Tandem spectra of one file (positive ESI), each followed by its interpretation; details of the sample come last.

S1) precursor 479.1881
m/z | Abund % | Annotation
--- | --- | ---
109.0283 | 4.1 | C6H5O2+
231.1347 | 6.6 | C13H20NaO2+
271.0414 | 3.2 | C9H12NaO8+
289.0511 | 3.4 | 
311.0538 | 2.4 | 
375.1741 | 2.1 | 
393.1888 | 10.1 | C19H30NaO7+ (C3H2O3 lost)
417.1905 | 3.1 | C21H30NaO7+ (CH2O3 lost)
435.1979 | 51.3 | C21H32NaO8+ (CO2 lost)
479.1880 | 100.0 | precursor
Identity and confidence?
Likely formula C22H32O10 ([M+Na]+, ion C22H32NaO10+). (p = 0.95). tR 5.0 min.
Possible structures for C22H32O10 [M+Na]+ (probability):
CC1=CC(=O)CC(C)(C)C1C=CC(C)OC1OC(COC(=O)CC(=O)O)C(O)C(O)C1O (in silico), p=16%
other, p=84%

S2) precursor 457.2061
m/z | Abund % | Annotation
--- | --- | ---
107.0858 | 9.9 | C8H11+
121.1012 | 9.0 | C9H13+
133.1011 | 55.8 | C10H13+
137.0959 | 25.3 | C9H13O+
149.1326 | 12.8 | C11H17+
151.1116 | 28.3 | C10H15O+
163.1480 | 13.5 | C12H19+
173.1321 | 9.9 | C13H17+
191.1427 | 100.0 | C13H19O+
209.1532 | 71.7 | C13H21O2+
Which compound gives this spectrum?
Ion formula C22H33O10+; adduct and structure open. Likely class: Fatty Acyls. (p = 1.00). tR 5.0 min.

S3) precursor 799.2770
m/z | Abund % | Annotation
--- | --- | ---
205.0460 | 7.3 | 
381.1158 | 11.5 | C16H22NaO9+
395.1305 | 6.8 | C17H24NaO9+
410.1331 | 9.6 | C21H23NaO7+•
574.1969 | 17.0 | 
637.2257 | 34.0 | C32H38NaO12+ (C6H10O5 lost)
653.9045 | 4.3 | 
799.2764 | 100.0 | precursor
Best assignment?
Likely formula C38H48O17 ([M+Na]+, ion C38H48NaO17+). (p = 0.96). tR 5.1 min.
Possible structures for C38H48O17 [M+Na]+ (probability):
COc1cc(C2Oc3c(OC)cc(C=CCO)cc3C2CO)cc(OC)c1OC(CO)C(O)c1cc(OC)c(OC2OC(CO)C(O)C(O)C2O)c(OC)c1 (in silico), p=6%
COc1cc(C2OCC3C(c4cc(OC)c(OC(CO)C(O)c5cc(OC)c(OC6OC(CO)C(O)C(O)C6O)c(OC)c5)c(OC)c4)OCC23)ccc1O (in silico), p=5%
other, p=89%

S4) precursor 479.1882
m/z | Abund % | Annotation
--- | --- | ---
109.0286 | 2.0 | C6H5O2+
231.1350 | 4.2 | C13H20NaO2+
271.0421 | 3.8 | C9H12NaO8+
289.0516 | 3.2 | 
335.2985 | 2.5 | 
335.3330 | 2.3 | 
375.1765 | 9.1 | C19H28NaO6+ (C3H4O4 lost)
393.1877 | 10.9 | C19H30NaO7+ (C3H2O3 lost)
435.1977 | 46.3 | C21H32NaO8+ (CO2 lost)
479.1878 | 100.0 | precursor
What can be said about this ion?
Likely formula C22H32O10 ([M+Na]+, ion C22H32NaO10+). (p = 0.93). tR 5.1 min.
Possible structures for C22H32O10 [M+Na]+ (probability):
CC1=CC(=O)CC(C)(C)C1C=CC(C)OC1OC(COC(=O)CC(=O)O)C(O)C(O)C1O (in silico), p=16%
other, p=84%

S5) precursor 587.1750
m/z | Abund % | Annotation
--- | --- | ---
85.0289 | 4.0 | 
127.0386 | 5.3 | C6H7O3+
261.0905 | 10.9 | C18H13O2+
277.0866 | 6.8 | C18H13O3+
289.0857 | 20.9 | C19H13O3+
290.0930 | 3.9 | 
306.0885 | 4.1 | 
309.1116 | 24.7 | C19H17O4+
321.1114 | 100.0 | C20H17O4+
Identity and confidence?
Ion formula C29H31O13+; adduct and structure open. (p = 0.98). tR 5.1 min.

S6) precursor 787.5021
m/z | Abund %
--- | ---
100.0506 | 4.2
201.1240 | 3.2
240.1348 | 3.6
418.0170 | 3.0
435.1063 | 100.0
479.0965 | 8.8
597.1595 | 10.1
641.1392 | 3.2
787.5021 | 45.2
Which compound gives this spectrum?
Not annotated. tR 5.1 min.

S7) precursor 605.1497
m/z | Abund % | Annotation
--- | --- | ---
85.0288 | 9.5 | C4H5O2+
127.0390 | 8.1 | C6H7O3+
150.0677 | 9.4 | 
161.0595 | 7.9 | C10H9O2+
162.0670 | 18.1 | C10H10O2+•
287.0544 | 16.6 | C15H11O6+
307.0597 | 49.4 | C18H11O5+
327.0860 | 25.7 | C18H15O6+
339.0852 | 15.8 | C19H15O6+
357.0959 | 100.0 | C19H17O7+
What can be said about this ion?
Likely formula C28H28O15 ([M+H]+, ion C28H29O15+). Likely class: Coumarinolignans. (p = 0.86). tR 5.2 min.

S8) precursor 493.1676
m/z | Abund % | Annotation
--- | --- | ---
195.1355 | 2.8 | 
245.1142 | 7.1 | C13H18NaO3+
277.2146 | 3.3 | 
289.0530 | 4.3 | C9H14NaO9+
295.0039 | 2.9 | 
406.4655 | 2.7 | 
407.1662 | 22.7 | C19H28NaO8+ (C3H2O3 lost)
449.1772 | 75.0 | C21H30NaO9+ (CO2 lost)
475.2682 | 4.4 | 
493.1679 | 100.0 | precursor
Which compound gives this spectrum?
Likely formula C22H30O11 ([M+Na]+, ion C22H30NaO11+). (p = 0.95). tR 5.2 min.

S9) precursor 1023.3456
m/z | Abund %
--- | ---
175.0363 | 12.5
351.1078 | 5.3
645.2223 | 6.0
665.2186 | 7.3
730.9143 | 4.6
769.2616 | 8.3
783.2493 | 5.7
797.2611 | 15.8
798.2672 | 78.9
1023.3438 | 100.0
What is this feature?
No annotation. tR 5.3 min.

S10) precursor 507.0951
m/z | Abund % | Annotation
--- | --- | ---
160.0518 | 6.3 | 
161.0594 | 32.5 | C10H9O2+
191.0699 | 5.5 | C11H11O3+
192.0777 | 21.7 | C11H12O3+•
193.0856 | 28.1 | C11H13O3+
337.0698 | 100.0 | C19H13O6+ (C4H10O5S lost)
357.0959 | 3.4 | 
369.0961 | 46.6 | C20H17O7+ (C3H6O4S lost)
What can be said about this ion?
Likely formula C23H22O11S ([M+H]+, ion C23H23O11S+). (p = 0.78). tR 5.3 min.

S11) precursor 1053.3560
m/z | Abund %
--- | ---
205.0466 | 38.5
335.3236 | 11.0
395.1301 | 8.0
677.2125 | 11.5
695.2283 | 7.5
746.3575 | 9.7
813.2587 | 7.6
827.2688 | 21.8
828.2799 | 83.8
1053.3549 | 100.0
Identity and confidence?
No confident match or formula. tR 5.3 min.

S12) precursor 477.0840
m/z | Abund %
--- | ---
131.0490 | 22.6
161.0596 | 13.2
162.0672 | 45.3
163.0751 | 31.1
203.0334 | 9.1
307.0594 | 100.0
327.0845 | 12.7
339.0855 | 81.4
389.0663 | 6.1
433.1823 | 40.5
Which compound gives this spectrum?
Unassigned. tR 5.4 min.

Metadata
Species: Chamaemelum nobile
Instrument: Orbitrap Fusion
Material: leaf
Setting: botanical garden, adult live plants
Study: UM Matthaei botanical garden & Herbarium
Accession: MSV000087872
